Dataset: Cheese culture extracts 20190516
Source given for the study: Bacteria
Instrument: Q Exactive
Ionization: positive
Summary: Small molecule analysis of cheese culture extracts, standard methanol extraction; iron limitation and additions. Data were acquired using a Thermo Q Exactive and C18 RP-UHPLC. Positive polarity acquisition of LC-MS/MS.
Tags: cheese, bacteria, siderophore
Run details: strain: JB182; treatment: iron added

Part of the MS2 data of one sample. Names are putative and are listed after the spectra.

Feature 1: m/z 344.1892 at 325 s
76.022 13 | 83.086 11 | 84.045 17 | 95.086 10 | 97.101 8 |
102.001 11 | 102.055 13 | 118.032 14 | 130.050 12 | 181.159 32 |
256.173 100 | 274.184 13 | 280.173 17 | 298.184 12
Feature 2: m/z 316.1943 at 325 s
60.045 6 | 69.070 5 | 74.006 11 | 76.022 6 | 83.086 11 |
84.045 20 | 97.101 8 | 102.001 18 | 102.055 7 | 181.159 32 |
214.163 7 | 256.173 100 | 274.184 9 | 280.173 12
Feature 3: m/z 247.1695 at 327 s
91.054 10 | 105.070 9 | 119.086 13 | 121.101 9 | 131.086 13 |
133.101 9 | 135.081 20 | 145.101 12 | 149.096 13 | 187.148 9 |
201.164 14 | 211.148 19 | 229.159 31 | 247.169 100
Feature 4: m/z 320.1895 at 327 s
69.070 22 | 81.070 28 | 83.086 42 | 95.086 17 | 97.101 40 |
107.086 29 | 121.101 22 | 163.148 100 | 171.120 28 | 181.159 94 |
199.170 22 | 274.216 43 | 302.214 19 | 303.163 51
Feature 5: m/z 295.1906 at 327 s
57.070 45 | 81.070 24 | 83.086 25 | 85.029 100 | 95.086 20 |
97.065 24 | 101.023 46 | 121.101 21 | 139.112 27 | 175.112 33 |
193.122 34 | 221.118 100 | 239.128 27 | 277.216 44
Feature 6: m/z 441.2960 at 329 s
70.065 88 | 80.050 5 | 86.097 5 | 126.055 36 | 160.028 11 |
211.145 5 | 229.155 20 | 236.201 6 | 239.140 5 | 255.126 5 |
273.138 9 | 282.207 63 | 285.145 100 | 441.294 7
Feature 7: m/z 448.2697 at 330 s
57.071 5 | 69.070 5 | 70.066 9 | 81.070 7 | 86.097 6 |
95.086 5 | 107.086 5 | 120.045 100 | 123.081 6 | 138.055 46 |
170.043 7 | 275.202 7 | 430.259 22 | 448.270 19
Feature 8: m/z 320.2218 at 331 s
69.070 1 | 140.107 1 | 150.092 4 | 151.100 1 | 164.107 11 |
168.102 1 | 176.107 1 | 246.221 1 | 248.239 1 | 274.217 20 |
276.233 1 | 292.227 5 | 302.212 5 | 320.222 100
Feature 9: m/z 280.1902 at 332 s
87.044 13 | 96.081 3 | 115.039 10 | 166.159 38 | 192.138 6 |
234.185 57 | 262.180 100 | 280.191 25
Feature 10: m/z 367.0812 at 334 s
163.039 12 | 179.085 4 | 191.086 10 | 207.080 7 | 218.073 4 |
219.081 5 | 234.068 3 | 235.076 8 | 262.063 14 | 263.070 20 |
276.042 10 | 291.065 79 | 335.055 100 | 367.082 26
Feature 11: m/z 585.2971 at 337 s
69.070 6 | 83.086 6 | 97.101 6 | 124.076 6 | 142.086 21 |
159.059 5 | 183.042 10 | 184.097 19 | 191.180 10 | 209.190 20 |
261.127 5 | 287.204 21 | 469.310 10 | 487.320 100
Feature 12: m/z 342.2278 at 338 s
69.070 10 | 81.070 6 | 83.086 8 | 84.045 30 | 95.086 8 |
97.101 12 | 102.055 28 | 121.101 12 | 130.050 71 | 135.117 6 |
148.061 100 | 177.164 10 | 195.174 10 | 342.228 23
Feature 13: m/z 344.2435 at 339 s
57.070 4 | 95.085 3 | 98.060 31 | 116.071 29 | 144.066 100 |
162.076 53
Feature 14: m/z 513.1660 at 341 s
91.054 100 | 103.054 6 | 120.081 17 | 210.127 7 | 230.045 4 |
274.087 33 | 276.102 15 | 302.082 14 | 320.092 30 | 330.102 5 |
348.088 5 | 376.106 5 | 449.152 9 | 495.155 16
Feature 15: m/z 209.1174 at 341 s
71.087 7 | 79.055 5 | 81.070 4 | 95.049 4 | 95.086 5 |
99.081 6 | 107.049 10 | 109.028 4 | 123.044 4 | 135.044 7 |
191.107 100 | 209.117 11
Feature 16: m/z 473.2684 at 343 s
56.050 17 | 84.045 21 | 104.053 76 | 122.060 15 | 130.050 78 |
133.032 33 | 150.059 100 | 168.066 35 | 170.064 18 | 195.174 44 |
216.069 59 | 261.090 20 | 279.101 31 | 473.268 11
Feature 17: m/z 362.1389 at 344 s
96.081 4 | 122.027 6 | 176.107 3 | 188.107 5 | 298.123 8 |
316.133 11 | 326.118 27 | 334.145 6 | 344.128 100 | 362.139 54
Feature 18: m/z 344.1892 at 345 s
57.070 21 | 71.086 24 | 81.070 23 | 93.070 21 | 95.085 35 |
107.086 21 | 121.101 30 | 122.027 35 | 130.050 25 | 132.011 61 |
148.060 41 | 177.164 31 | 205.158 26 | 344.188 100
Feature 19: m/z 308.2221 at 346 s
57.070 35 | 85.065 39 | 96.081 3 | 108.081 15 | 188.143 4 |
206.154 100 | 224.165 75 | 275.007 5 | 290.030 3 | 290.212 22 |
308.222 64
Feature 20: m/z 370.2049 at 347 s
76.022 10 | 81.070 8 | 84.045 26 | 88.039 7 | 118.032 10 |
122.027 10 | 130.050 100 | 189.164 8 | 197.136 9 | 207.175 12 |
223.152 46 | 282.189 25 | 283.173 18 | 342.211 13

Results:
1 (344.1892): The ion is C17H30NO4S+. Likely class: Carboxylic acids and derivatives.
Assigned peaks: m/z 76.022 C2H6NS+ | m/z 83.086 C6H11+ | m/z 84.045 C4H6NO+ | m/z 95.086 C7H11+ | m/z 97.101 C7H13+ | m/z 102.001 C3H4NOS+ | m/z 102.055 C4H8NO2+ | m/z 118.032 C4H8NOS+ | m/z 130.050 C5H8NO3+ | m/z 181.159 C12H21O+ | m/z 256.173 C14H26NOS+ | m/z 274.184 C14H28NO2S+ | m/z 280.173 C16H26NOS+ | m/z 298.184 C16H28NO2S+
2 (316.1943): The ion is C16H30NO3S+.
Assigned peaks: m/z 60.045 C2H6NO+ | m/z 69.070 C5H9+ | m/z 74.006 C2H4NS+ | m/z 76.022 C2H6NS+ | m/z 83.086 C6H11+ | m/z 84.045 C4H6NO+ | m/z 97.101 C7H13+ | m/z 102.001 C3H4NOS+ | m/z 102.055 C4H8NO2+ | m/z 181.159 C12H21O+ | m/z 214.163 C12H24NS+ | m/z 256.173 C14H26NOS+ | m/z 274.184 C14H28NO2S+ | m/z 280.173 C16H26NOS+
3 (247.1695): The ion is C16H23O2+.
Assigned peaks: m/z 91.054 C7H7+ | m/z 105.070 C8H9+ | m/z 119.086 C9H11+ | m/z 121.101 C9H13+ | m/z 131.086 C10H11+ | m/z 133.101 C10H13+ | m/z 135.081 C9H11O+ | m/z 145.101 C11H13+ | m/z 149.096 C10H13O+ | m/z 187.148 C14H19+ | m/z 201.164 C15H21+ | m/z 211.148 C16H19+ | m/z 229.159 C16H21O+ | m/z 247.169 C16H23O2+ precursor
4 (320.1895): C15H30NO4S+; most likely C15H29NO4S as [M+H]+. No structure assigned. Likely class: Carboxylic acids and derivatives.
Ranked candidates for C15H29NO4S [M+H]+: CCCCCCCCCC(CC(=O)O)SCC(N)C(=O)O (in silico), p=0.18 | not listed, p=0.82
Assigned peaks: m/z 69.070 C5H9+ | m/z 81.070 C6H9+ | m/z 83.086 C6H11+ | m/z 95.086 C7H11+ | m/z 97.101 C7H13+ | m/z 107.086 C8H11+ | m/z 121.101 C9H13+ | m/z 163.148 C12H19+ | m/z 171.120 C10H19S+ | m/z 181.159 C12H21O+ | m/z 199.170 C12H23O2+ | m/z 303.163 C15H27O4S+
5 (295.1906): The ion is C17H27O4+. Confidence 1.00.
Assigned peaks: m/z 57.070 C4H9+ | m/z 81.070 C6H9+ | m/z 83.086 C6H11+ | m/z 85.029 C4H5O2+ | m/z 95.086 C7H11+ | m/z 97.065 C6H9O+ | m/z 101.023 C4H5O3+ | m/z 121.101 C9H13+ | m/z 139.112 C9H15O+ | m/z 175.112 C12H15O+ | m/z 193.122 C12H17O2+ | m/z 221.118 C13H17O3+ | m/z 239.128 C13H19O4+
6 (441.2960): Formula only (level 4): C23H40N2O6, [M+H]+.
Assigned peaks: m/z 70.065 C4H8N+ | m/z 80.050 C5H6N+ | m/z 86.097 C5H12N+ | m/z 126.055 C6H8NO2+ | m/z 211.145 C11H19N2O2+ | m/z 229.155 C11H21N2O3+ | m/z 236.201 C15H26NO+ | m/z 239.140 C12H19N2O3+ | m/z 282.207 C16H28NO3+ | m/z 285.145 C13H21N2O5+ | m/z 441.294 C23H41N2O6+ precursor
7 (448.2697): The ion is C25H38NO6+. Confidence 0.91.
Assigned peaks: m/z 57.071 C4H9+ | m/z 69.070 C5H9+ | m/z 70.066 C4H8N+ | m/z 81.070 C6H9+ | m/z 86.097 C5H12N+ | m/z 95.086 C7H11+ | m/z 107.086 C8H11+ | m/z 120.045 C7H6NO+ | m/z 123.081 C8H11O+ | m/z 138.055 C7H8NO2+ | m/z 430.259 C25H36NO5+ | m/z 448.270 C25H38NO6+ precursor
8 (320.2218): C19H30NO3+; most likely C19H29NO3 as [M+H]+. No structure assigned.
Ranked candidates for C19H29NO3 [M+H]+: cinnabaramide C, CCCCCCC1C(=O)NC2(CC3C=CCCC3)C(=O)OC12C, p=0.38 | Iromycin E, CCCC1=C(CC=C(C)CC=CC(C)C)N=C(O)C(C)(O)C1=O, p=0.20 | CCCC1(O)C(CC=C(C)CC=CC(C)C)=NC(=O)C(C)=C1O, p=0.04 | not listed, p=0.38
Assigned peaks: m/z 150.092 C9H12NO+ | m/z 164.107 C10H14NO+ | m/z 168.102 C9H14NO2+ | m/z 176.107 C11H14NO+ | m/z 246.221 C17H28N+ | m/z 274.217 C18H28NO+ | m/z 276.233 C18H30NO+ | m/z 292.227 C18H30NO2+ | m/z 302.212 C19H28NO2+ | m/z 320.222 C19H30NO3+ precursor
9 (280.1902): Best ion formula, uncertain: C16H26NO3+. Confidence 0.65.
Assigned peaks: m/z 87.044 C4H7O2+ | m/z 115.039 C5H7O3+ | m/z 166.159 C11H20N+ | m/z 192.138 C12H18NO+ | m/z 234.185 C15H24NO+ | m/z 262.180 C16H24NO2+ | m/z 280.191 C16H26NO3+ precursor
10 (367.0812): The ion is C20H15O7+.
Assigned peaks: m/z 163.039 C9H7O3+ | m/z 191.086 C15H11+ | m/z 207.080 C15H11O+ | m/z 219.081 C16H11O+ | m/z 235.076 C16H11O2+ | m/z 262.063 C17H10O3+• | m/z 263.070 C17H11O3+ | m/z 291.065 C18H11O4+ | m/z 335.055 C19H11O6+ | m/z 367.082 C20H15O7+ precursor
11 (585.2971): C25H50N2O9PS+; most likely C25H49N2O9PS as [M+H]+. No structure assigned. Confidence 0.91.
Ranked candidates for C25H49N2O9PS [M+H]+: CCCCCCCCCCCC(O)CC(=O)SCCNC(=O)CCNC(=O)C(O)C(C)(C)COP(=O)(O)O, p=0.15 | CC(C)(COP(=O)(O)O)C(O)C(=O)NCCC(=O)NCCSC(=O)CCCCCCCCCCCCCO (in silico), p=0.11 | not listed, p=0.74
Assigned peaks: m/z 69.070 C5H9+ | m/z 83.086 C6H11+ | m/z 97.101 C7H13+ | m/z 124.076 C7H10NO+ | m/z 142.086 C7H12NO2+ | m/z 159.059 C6H11N2OS+ | m/z 183.042 C5H12O5P+ | m/z 184.097 C9H14NO3+ | m/z 191.180 C14H23+ | m/z 209.190 C14H25O+ | m/z 287.204 C16H31O2S+ | m/z 487.320 C25H47N2O5S+
12 (342.2278): The ion is C18H32NO5+. Likely class: Carboxylic acids and derivatives.
Assigned peaks: m/z 69.070 C5H9+ | m/z 81.070 C6H9+ | m/z 83.086 C6H11+ | m/z 84.045 C4H6NO+ | m/z 95.086 C7H11+ | m/z 97.101 C7H13+ | m/z 102.055 C4H8NO2+ | m/z 121.101 C9H13+ | m/z 130.050 C5H8NO3+ | m/z 135.117 C10H15+ | m/z 148.061 C5H10NO4+ | m/z 177.164 C13H21+ | m/z 195.174 C13H23O+ | m/z 342.228 C18H32NO5+ precursor
13 (344.2435): C18H34NO5+; most likely C18H33NO5 as [M+H]+. No structure assigned.
Assigned peaks: m/z 57.070 C4H9+ | m/z 98.060 C5H8NO+ | m/z 116.071 C5H10NO2+ | m/z 144.066 C6H10NO3+ | m/z 162.076 C6H12NO4+
14 (513.1660): C29H25N2O7+; most likely C29H24N2O7 as [M+H]+. No structure assigned. Likely class: Carboxylic acids and derivatives. Confidence 0.94.
Assigned peaks: m/z 91.054 C7H7+ | m/z 103.054 C8H7+ | m/z 120.081 C8H10N+ | m/z 210.127 C15H16N+ | m/z 230.045 C12H8NO4+ | m/z 274.087 C18H12NO2+ | m/z 276.102 C18H14NO2+ | m/z 302.082 C19H12NO3+ | m/z 320.092 C19H14NO4+ | m/z 348.088 C20H14NO5+ | m/z 449.152 C28H21N2O4+ | m/z 495.155 C29H23N2O6+
15 (209.1174): C12H17O3+; most likely C12H16O3 as [M+H]+. No structure assigned. Confidence 0.96.
Ranked candidates for C12H16O3 [M+H]+: 1-(2,4-dihydroxyphenyl)-1-hexanone, CCCCCC(=O)c1ccc(O)cc1O, p=0.11 | 3-(5-pentylfuran-2-yl)prop-2-enoic acid, CCCCCc1ccc(C=CC(=O)O)o1, p=0.05 | not listed, p=0.84
Assigned peaks: m/z 79.055 C6H7+ | m/z 95.049 C6H7O+ | m/z 95.086 C7H11+ | m/z 99.081 C6H11O+ | m/z 107.049 C7H7O+ | m/z 135.044 C8H7O2+ | m/z 191.107 C12H15O2+ | m/z 209.117 C12H17O3+ precursor
16 (473.2684): The ion is C23H41N2O6S+. Likely class: Carboxylic acids and derivatives.
Assigned peaks: m/z 56.050 C3H6N+ | m/z 84.045 C4H6NO+ | m/z 104.053 C4H10NS+ | m/z 122.060 C7H8NO+ | m/z 130.050 C5H8NO3+ | m/z 133.032 C5H9O2S+ | m/z 150.059 C5H12NO2S+ | m/z 168.066 C8H10NO3+ | m/z 170.064 C8H12NOS+ | m/z 195.174 C13H23O+ | m/z 216.069 C9H14NO3S+ | m/z 261.090 C10H17N2O4S+ | m/z 279.101 C10H19N2O5S+ | m/z 473.268 C23H41N2O6S+ precursor
17 (362.1389): C22H20NO4+; most likely C22H19NO4 as [M+H]+. No structure assigned.
Assigned peaks: m/z 188.107 C12H14NO+ | m/z 298.123 C21H16NO+ | m/z 316.133 C21H18NO2+ | m/z 326.118 C22H16NO2+ | m/z 334.145 C21H20NO3+ | m/z 344.128 C22H18NO3+ | m/z 362.139 C22H20NO4+ precursor
18 (344.1892): Best ion formula, uncertain: C17H30NO4S+.
Assigned peaks: m/z 57.070 C4H9+ | m/z 71.086 C5H11+ | m/z 81.070 C6H9+ | m/z 93.070 C7H9+ | m/z 95.085 C7H11+ | m/z 107.086 C8H11+ | m/z 121.101 C9H13+ | m/z 122.027 C3H8NO2S+ | m/z 130.050 C5H8NO3+ | m/z 132.011 C4H6NO2S+ | m/z 148.060 C5H10NO4+ | m/z 177.164 C13H21+ | m/z 205.158 C14H21O+ | m/z 344.188 C17H30NO4S+ precursor
19 (308.2221): C18H30NO3+; most likely C18H29NO3 as [M+H]+. No structure assigned.
Assigned peaks: m/z 57.070 C4H9+ | m/z 85.065 C5H9O+ | m/z 108.081 C7H10N+ | m/z 188.143 C13H18N+ | m/z 206.154 C13H20NO+ | m/z 224.165 C13H22NO2+ | m/z 290.212 C18H28NO2+ | m/z 308.222 C18H30NO3+ precursor
20 (370.2049): Best ion formula, uncertain: C19H32NO4S+. Likely class: Carboxylic acids and derivatives.
Assigned peaks: m/z 76.022 C2H6NS+ | m/z 81.070 C6H9+ | m/z 84.045 C4H6NO+ | m/z 88.039 C3H6NO2+ | m/z 118.032 C4H8NOS+ | m/z 122.027 C3H8NO2S+ | m/z 130.050 C5H8NO3+ | m/z 189.164 C14H21+ | m/z 197.136 C12H21S+ | m/z 207.175 C14H23O+ | m/z 223.152 C14H23S+ | m/z 282.189 C16H28NOS+ | m/z 283.173 C16H27O2S+ | m/z 342.211 C18H32NO3S+
